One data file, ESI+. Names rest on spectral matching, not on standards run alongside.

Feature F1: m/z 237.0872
146.0600 (999, C9H8NO+ (loss of C2H5NO3)), 237.0874 (106, C11H13N2O4+ (precursor))
Call: Ion formula C11H13N2O4+; adduct and structure open. (p = 0.99). Retention time: 64 s.
Structure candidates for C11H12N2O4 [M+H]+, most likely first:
  3-(3-hydroxy-2-oxo-2,3-dihydro-1H-indol-3-yl)-alanine, NC(CC1(O)C(=O)Nc2ccccc21)C(=O)O: 34%
  O=C(O)C(Cc1c[nH]c2ccc(O)cc12)NO: 6%
  Formylkynurenine, NC(CC(=O)c1ccccc1NC=O)C(=O)O: 4%
  other: 56%

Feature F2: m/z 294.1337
75.0444 (41, C3H7O2+), 84.0441 (21, C4H6NO+), 84.0806 (22, C5H10N+), 86.0962 (21, C5H12N+), 97.0644 (29, C6H9O+), 99.0440 (112, C5H7O2+), 101.0593 (20, C5H9O2+), 113.0593 (21, C6H9O2+), 118.0491 (25, C4H8NO3+), 120.0807 (70, C8H10N+), 130.0495 (21, C5H8NO3+), 136.0753 (23, C8H10NO+), 145.0853 (22, C7H13O3+), 146.0601 (39, C9H8NO+), 147.0762 (24), 161.0959 (43, C11H13O+), 165.0532 (27), 186.0747 (25), 203.1063 (34, C13H15O2+ (loss of C2H5NO3)), 221.1174 (130, C13H17O3+ (loss of C2H3NO2)), 230.1381 (20), 232.1328 (23, C14H18NO2+ (loss of CH2O3)), 258.1327 (25), 276.0934 (40), 276.1245 (30), 276.1420 (31), 277.1180 (24), 294.1338 (999, C15H20NO5+ (precursor))
Call: Likely formula C15H19NO5 ([M+H]+, ion C15H20NO5+). (p = 0.83). Retention time: 68 s.

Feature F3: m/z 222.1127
86.0600 (60, C4H8NO+), 88.0390 (20, C3H6NO2+), 95.0488 (16, C6H7O+), 98.0595 (30, C5H8NO+), 107.0485 (30, C7H7O+), 113.0590 (22, C6H9O2+), 116.0698 (30, C5H10NO2+), 119.0485 (19, C8H7O+), 120.0809 (46, C8H10N+), 126.0544 (19, C6H8NO2+ (loss of C6H8O)), 138.0544 (19, C7H8NO2+ (loss of C5H8O)), 140.0700 (20, C7H10NO2+ (loss of C5H6O)), 140.1068 (16, C8H14NO+ (loss of C4H2O2)), 148.0750 (14, C9H10NO+ (loss of C3H6O2)), 149.0234 (38, C8H5O3+ (loss of C4H11N)), 158.0811 (133, C7H12NO3+ (loss of C5H4)), 162.0902 (17), 169.0858 (15, C9H13O3+ (loss of C3H3N)), 176.0691 (41), 176.1054 (47), 178.0853 (20, C10H12NO2+ (loss of C2H4O)), 178.1215 (15), 194.0798 (15), 194.1161 (35), 204.0627 (54), 204.1004 (56), 205.0955 (21), 222.1112 (999, C12H16NO3+ (precursor))
Call: Ion formula C12H16NO3+; adduct and structure open. (p = 0.99). Retention time: 73 s.

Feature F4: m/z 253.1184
81.0699 (22, C6H9+), 91.0541 (15, C7H7+), 95.0853 (17, C7H11+), 120.0807 (356, C8H10N+), 121.1008 (18), 122.0712 (20), 123.0437 (16, C7H7O2+), 123.0810 (18, C8H11O+), 123.0913 (17, C7H11N2+), 133.0759 (16, C8H9N2+), 133.1012 (17, C10H13+), 136.0760 (51, C8H10NO+), 154.0864 (18, C8H12NO2+ (loss of C4H5NO2)), 159.0918 (58, C10H11N2+ (loss of C2H6O4)), 165.0546 (31, C9H9O3+ (loss of C3H8N2O)), 177.1023 (27, C10H13N2O+ (loss of C2H4O3)), 179.1058 (20, C11H15O2+ (loss of CH2N2O2)), 182.0808 (30, C9H12NO3+ (loss of C3H5NO)), 189.0561 (17), 207.0781 (19), 207.1142 (95), 209.1283 (33, C11H17N2O2+ (loss of CO2)), 217.0976 (26, C12H13N2O2+ (loss of 2 H2O)), 221.0847 (49), 235.0719 (28), 235.1091 (96), 235.1294 (15), 253.1185 (999, C12H17N2O4+ (precursor))
Call: Likely formula C12H16N2O4 ([M+H]+, ion C12H17N2O4+). (p = 0.78). Retention time: 78 s.

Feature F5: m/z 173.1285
113.1072 (50, C6H13N2+ (loss of C2H4O2)), 114.0913 (999, C6H12NO+ (loss of C2H5NO)), 122.0191 (40), 131.1178 (518, C6H15N2O+ (loss of C2H2O)), 150.0142 (67), 173.1283 (130, C8H17N2O2+ (precursor))
Call: Ion formula C8H17N2O2+; adduct and structure open. Likely class: Carboxylic acids and derivatives. (p = 1.00). Retention time: 85 s.

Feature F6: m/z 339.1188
84.0445 (22), 86.0963 (29, C5H12N+), 99.0443 (27, C5H7O2+), 111.0436 (34, C6H7O2+), 155.0808 (25, C7H11N2O2+), 159.0808 (23), 191.0818 (27, C10H11N2O2+), 229.0971 (51, C13H13N2O2+), 231.1123 (35, C13H15N2O2+), 247.1074 (55, C13H15N2O3+ (loss of C2H4O4)), 249.1233 (26, C13H17N2O3+ (loss of C2H2O4)), 257.0927 (110, C14H13N2O3+ (loss of CH6O4)), 259.1089 (80), 261.0866 (23), 275.1031 (216, C14H15N2O4+ (loss of CH2O2 + H2O)), 277.1204 (83), 277.1480 (27), 293.1137 (111, C14H17N2O5+ (loss of CH2O2)), 293.1504 (32), 295.1677 (36), 303.0642 (28), 303.0976 (188, C15H15N2O5+ (loss of 2 H2O)), 303.1327 (45), 311.1245 (30, C14H19N2O6+ (loss of CO)), 321.1083 (594, C15H17N2O6+ (loss of H2O)), 321.1439 (94), 322.0919 (32, C15H16NO7+ (loss of NH3)), 339.1183 (999, C15H19N2O7+ (precursor))
Call: Likely formula C15H18N2O7 ([M+H]+, ion C15H19N2O7+). (p = 0.70). Retention time: 97 s.

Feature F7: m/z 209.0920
77.0599 (101), 87.0441 (851), 89.0597 (305), 94.0651 (999, C6H8N+), 99.0075 (132, C4H3O3+), 103.0389 (950), 103.0753 (178), 104.0492 (53, C7H6N+), 107.0702 (65), 118.0650 (174, C8H8N+ (loss of C2H5NO3)), 119.0127 (60), 120.0444 (269, C7H6NO+ (loss of C3H7NO2)), 121.0649 (111), 132.0443 (53, C8H6NO+ (loss of C2H7NO2)), 133.0859 (64), 135.0802 (45), 136.0756 (508, C8H10NO+ (loss of C2H3NO2)), 146.0600 (734, C9H8NO+ (loss of CH5NO2)), 150.0549 (362, C8H8NO2+ (loss of C2H5NO)), 163.0861 (99, C9H11N2O+ (loss of CH2O2)), 163.0965 (341), 164.0704 (146, C9H10NO2+ (loss of CH3NO)), 174.0548 (450, C10H8NO2+ (loss of H2O + NH3)), 181.0965 (52), 191.0801 (122), 191.1186 (95), 192.0652 (666, C10H10NO3+ (loss of NH3)), 209.0923 (336, C10H13N2O3+ (precursor))
Call: Level 3: C10H12N2O3 | [M+H]+ | Kynurenine or isomer | Nc1ccccc1C(=O)CC(N)C(=O)O. Retention time: 103 s.

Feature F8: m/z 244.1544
86.0964 (85, C5H12N+), 87.0441 (72, C4H7O2+), 98.0964 (999, C6H12N+), 155.1179 (86), 158.1176 (811, C8H16NO2+ (loss of C4H6O2)), 244.1544 (854, C12H22NO4+ (precursor))
Call: Ion formula C12H22NO4+; adduct and structure open. (p = 0.98). Retention time: 124 s.

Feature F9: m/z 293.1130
75.0440 (33, C3H7O2+), 81.0337 (24, C5H5O+), 83.0492 (25, C5H7O+), 84.0810 (43, C5H10N+), 85.0285 (48, C4H5O2+), 95.0492 (45, C6H7O+), 97.0648 (25, C6H9O+), 99.0440 (27, C5H7O2+), 111.0444 (41, C6H7O2+), 121.0648 (26, C8H9O+), 123.0802 (22, C8H11O+), 125.0597 (41, C7H9O2+), 129.0546 (36, C6H9O3+), 139.0753 (52, C8H11O2+), 163.0747 (39, C10H11O2+), 229.0981 (36, C13H13N2O2+ (loss of CH2O2 + H2O)), 231.1126 (62, C13H15N2O2+ (loss of CH2O3)), 232.1331 (22), 247.1089 (56), 247.1448 (23), 248.1385 (24), 249.1219 (37), 249.1591 (62), 257.0919 (75, C14H13N2O3+ (loss of 2 H2O)), 275.1029 (276, C14H15N2O4+ (loss of H2O)), 275.1399 (86), 276.1296 (23), 293.1142 (999, C14H17N2O5+ (precursor))
Call: Ion formula C14H17N2O5+; adduct and structure open. (p = 0.99). Retention time: 130 s.

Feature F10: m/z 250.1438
84.0807 (10, C5H10N+), 87.0441 (76, C4H7O2+), 109.0647 (9, C7H9O+), 123.0798 (10, C8H11O+), 136.0755 (12, C8H10NO+), 136.1120 (9, C9H14N+), 148.0755 (10, C9H10NO+), 150.0909 (12, C9H12NO+), 160.1119 (9, C11H14N+ (loss of C3H6O3)), 162.0909 (16, C10H12NO+ (loss of C4H8O2)), 164.0701 (10, C9H10NO2+ (loss of C5H10O)), 164.1064 (14, C10H14NO+ (loss of C4H6O2)), 176.0697 (8, C10H10NO2+ (loss of C4H10O)), 176.1069 (10, C11H14NO+ (loss of C3H6O2)), 178.0862 (8, C10H12NO2+ (loss of C4H8O)), 188.1066 (10, C12H14NO+ (loss of C2H6O2)), 190.0859 (15, C11H12NO2+ (loss of C3H8O)), 190.1223 (12, C12H16NO+ (loss of C2H4O2)), 204.0656 (14), 204.1006 (27), 204.1371 (21), 205.0978 (10), 215.0909 (13), 232.0603 (18), 232.0940 (55), 232.1314 (41), 233.0932 (11), 250.1438 (999, C14H20NO3+ (precursor))
Call: Ion formula C14H20NO3+; adduct and structure open. (p = 0.99). Retention time: 131 s.

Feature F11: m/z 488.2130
83.0492 (35), 85.0285 (313, C4H5O2+), 86.0964 (35), 87.0441 (48, C4H7O2+), 97.0284 (88, C5H5O2+), 99.0440 (151, C5H7O2+), 101.0598 (215, C5H9O2+), 111.0439 (50, C6H7O2+), 115.0753 (35), 117.0547 (46, C5H9O3+), 119.0491 (42, C8H7O+), 123.0441 (107, C7H7O2+), 129.0546 (300, C6H9O3+), 136.0757 (331, C8H10NO+), 143.0703 (35), 147.0444 (80, C9H7O2+), 152.0573 (67), 161.0812 (36), 165.0546 (781, C9H9O3+), 182.0811 (999, C9H12NO3+), 264.1239 (48, C14H18NO4+), 282.1347 (41), 303.1370 (245), 310.1286 (120, C15H20NO6+), 328.1390 (546, C15H22NO7+), 425.1080 (44), 435.0849 (39), 453.0938 (68)
Call: Likely formula C22H33NO11 ([M+H]+, ion C22H34NO11+). Likely class: Carboxylic acids and derivatives. (p = 0.98). Retention time: 140 s.

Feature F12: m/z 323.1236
84.0808 (35, C5H10N+), 86.0965 (53, C5H12N+), 124.0757 (33, C7H10NO+), 138.0547 (44, C7H8NO2+), 149.0821 (37), 152.0707 (36, C8H10NO2+), 170.0811 (78, C8H12NO3+), 259.1080 (58, C14H15N2O3+ (loss of CH2O2 + H2O)), 259.1431 (35), 261.1238 (74, C14H17N2O3+ (loss of CH2O3)), 261.1604 (33), 263.1015 (45), 263.1410 (39), 273.0869 (343, C14H13N2O4+ (loss of CH6O2)), 277.1185 (68, C14H17N2O4+ (loss of CH2O2)), 277.1557 (70), 279.1344 (36, C14H19N2O4+ (loss of CO2)), 279.1716 (44), 287.1013 (66), 287.1380 (38), 291.0978 (324, C14H15N2O5+ (loss of CH4O)), 291.1315 (35), 305.0757 (44), 305.1137 (281, C15H17N2O5+ (loss of H2O)), 305.1512 (212), 306.0963 (84, C15H16NO6+ (loss of NH3)), 306.1421 (32), 323.1245 (999, C15H19N2O6+ (precursor))
Call: Ion formula C15H19N2O6+; adduct and structure open. (p = 0.99). Retention time: 149 s.

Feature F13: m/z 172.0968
86.0601 (57, C4H8NO+ (loss of C4H6O2)), 98.0600 (108, C5H8NO+ (loss of C3H6O2)), 126.0912 (721, C7H12NO+ (loss of CH2O2)), 154.0320 (38), 154.0861 (999, C8H12NO2+ (loss of H2O)), 172.0969 (62, C8H14NO3+ (precursor))
Call: Likely formula C8H13NO3 ([M+H]+, ion C8H14NO3+). (p = 0.98). Retention time: 149 s.
Structure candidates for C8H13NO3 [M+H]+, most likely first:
  4-oxo-4-pyrrolidin-1-ylbutanoic acid, O=C(O)CCC(=O)N1CCCC1: 17%
  4-(2-oxopyrrolidin-1-yl)butanoic acid, O=C(O)CCCN1CCCC1=O: 4%
  other: 79%

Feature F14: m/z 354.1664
84.0811 (60, C5H10N+), 86.0967 (74, C5H12N+), 120.0809 (61, C8H10N+), 154.0504 (59, C7H8NO3+), 164.0712 (71, C9H10NO2+), 190.0871 (70, C11H12NO2+), 194.1038 (112), 209.0925 (184, C10H13N2O3+), 210.0757 (286, C10H12NO4+), 218.0807 (119, C12H12NO3+), 227.1028 (323, C10H15N2O4+), 236.0913 (246, C12H14NO4+), 246.0780 (97), 248.0921 (60, C13H14NO4+), 249.1240 (83, C13H17N2O3+), 267.1325 (98), 290.1422 (66), 294.1451 (277, C14H20N3O4+ (loss of C2H4O2)), 295.1295 (262, C14H19N2O5+ (loss of C2H5NO)), 308.1187 (62), 309.1458 (105), 310.1197 (80), 312.1555 (864, C14H22N3O5+ (loss of C2H2O)), 318.1387 (116), 336.1117 (127), 336.1556 (356, C16H22N3O5+ (loss of H2O)), 337.1408 (164), 354.1661 (999, C16H24N3O6+ (precursor))
Call: Ion formula C16H24N3O6+; adduct and structure open. (p = 0.94). Retention time: 150 s.

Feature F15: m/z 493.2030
84.0444 (45, C4H6NO+), 96.0443 (31), 98.0601 (34), 126.0549 (226, C6H8NO2+), 138.0549 (999, C7H8NO2+), 144.0655 (191, C6H10NO3+), 148.0606 (31), 168.0655 (328, C8H10NO3+), 186.0761 (324, C8H12NO4+), 204.0866 (429, C8H14NO5+)
Call: Ion formula C20H33N2O12+; adduct and structure open. Likely class: Organooxygen compounds. (p = 1.00). Retention time: 154 s.

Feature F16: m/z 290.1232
84.0445 (43, C4H6NO+), 96.0443 (57, C5H6NO+), 98.0600 (71, C5H8NO+), 109.0285 (31), 126.0549 (177, C6H8NO2+), 138.0549 (999, C7H8NO2+), 144.0655 (210, C6H10NO3+), 168.0654 (173, C8H10NO3+), 186.0761 (113, C8H12NO4+), 246.1499 (45), 272.1015 (45), 272.1310 (55)
Call: Ion formula C12H20NO7+; adduct and structure open. (p = 1.00). Retention time: 155 s.

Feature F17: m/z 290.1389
84.0445 (31, C4H6NO+), 96.0443 (46, C5H6NO+), 98.0599 (43, C5H8NO+), 126.0549 (131, C6H8NO2+), 138.0549 (749, C7H8NO2+), 144.0655 (161, C6H10NO3+), 168.0655 (120, C8H10NO3+), 186.0761 (87, C8H12NO4+), 244.1312 (25), 246.1499 (37), 272.1006 (37), 272.1313 (40), 290.1401 (999, C16H20NO4+ (precursor))
Call: Ion formula C16H20NO4+; adduct and structure open. (p = 0.97). Retention time: 156 s.

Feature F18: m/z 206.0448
132.0442 (49, C8H6NO+ (loss of C2H2O3)), 178.0497 (999, C9H8NO3+ (loss of CO)), 206.0447 (983, C10H8NO4+ (precursor))
Call: Likely formula C10H7NO4 ([M+H]+, ion C10H8NO4+). Likely class: Quinolines and derivatives. (p = 0.98). Retention time: 157 s.
Structure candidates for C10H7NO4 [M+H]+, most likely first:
  xanthurenic acid, O=C(O)c1cc(O)c2cccc(O)c2n1: 26%
  other: 74%

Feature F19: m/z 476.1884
84.0446 (83), 86.0965 (33), 96.0444 (44), 98.0599 (39, C5H8NO+), 102.0550 (89, C4H8NO2+), 116.0706 (512, C5H10NO2+), 126.0549 (136, C6H8NO2+), 130.0499 (84, C5H8NO3+), 138.0549 (999, C7H8NO2+), 144.0654 (220, C6H10NO3+), 148.0604 (514, C5H10NO4+), 168.0655 (314, C8H10NO3+), 173.1284 (226), 186.0761 (210, C8H12NO4+), 201.1232 (131), 258.0973 (38, C11H16NO6+), 291.1188 (52), 301.1396 (406, C13H21N2O6+), 329.1347 (226, C14H21N2O7+)
Call: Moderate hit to (anNAM)-Ae, CC(=O)NC1C2OCC(O2)C(O)C1OC(C)C(=O)NC(C)C(=O)NC(CCC(=O)O)C(=O)O; C19H29N3O11 as [M+H]+. The formula is firmer than the structure. (Carboxylic acids and derivatives). Retention time: 158 s.

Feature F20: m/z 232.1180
86.0965 (37), 126.0913 (208, C7H12NO+), 154.0862 (999, C8H12NO2+ (loss of C2H6O3)), 172.0968 (480, C8H14NO3+ (loss of C2H4O2)), 190.1076 (40)
Call: Likely formula C10H17NO5 ([M+H]+, ion C10H18NO5+). Likely class: Carboxylic acids and derivatives. (p = 0.90). Retention time: 159 s.

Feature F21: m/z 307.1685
84.0445 (109, C4H6NO+), 84.0809 (741, C5H10N+), 86.0601 (55, C4H8NO+), 86.0965 (33, C5H12N+), 140.0707 (36, C7H10NO2+), 168.0655 (33, C8H10NO3+), 169.1335 (95, C9H17N2O+), 215.1391 (583, C10H19N2O3+ (loss of C3H8OS)), 243.1191 (27), 243.1703 (734, C12H23N2O3+ (loss of CH4OS)), 245.1275 (36), 247.1092 (29), 261.1238 (45), 261.1612 (23), 262.1097 (61, C11H20NO4S+ (loss of C2H7N)), 263.1374 (25), 271.1078 (32), 275.1020 (30), 289.0820 (55), 289.1188 (160), 289.1559 (52), 307.1674 (999, C13H27N2O4S+ (precursor))
Call: Ion C13H27N2O4S+; neutral C13H26N2O4S, RDBE 2; structure open. Retention time: 160 s.

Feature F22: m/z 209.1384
89.0597 (697, C4H9O2+), 93.0700 (35), 96.0443 (48), 103.0753 (999, C5H11O2+), 107.0855 (35), 109.0648 (76, C7H9O+), 121.0646 (32), 121.0859 (31), 121.1009 (30), 133.0859 (197, C6H13O3+ (loss of C3H8O2)), 135.0801 (40), 147.1013 (51, C7H15O3+ (loss of C2H6O2)), 149.0957 (46), 151.0754 (66), 163.0746 (42), 163.1227 (48), 164.0705 (57), 167.0811 (70), 191.0829 (78), 191.1187 (104), 192.1013 (32)
Call: Likely formula C9H20O5 ([M+H]+, ion C9H21O5+). (p = 0.98). Retention time: 166 s.
Structure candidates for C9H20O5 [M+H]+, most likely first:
  COCCOCCOCCOCCO: 44%
  other: 56%

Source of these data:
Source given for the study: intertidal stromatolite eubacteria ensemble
Mass spectrometer: Q Exactive
Preparation in this study: Water filtered, solid-phase extracted (PPL), eluted with methanol; reverse-phase C18 LC-MS on Q Exactive, positive electrospray.
Setting: stromatolite barrage pool
Method: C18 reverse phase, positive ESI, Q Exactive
Extract: methanol (100%)
Site: S10
Material: pool water (dissolved organic matter)
Data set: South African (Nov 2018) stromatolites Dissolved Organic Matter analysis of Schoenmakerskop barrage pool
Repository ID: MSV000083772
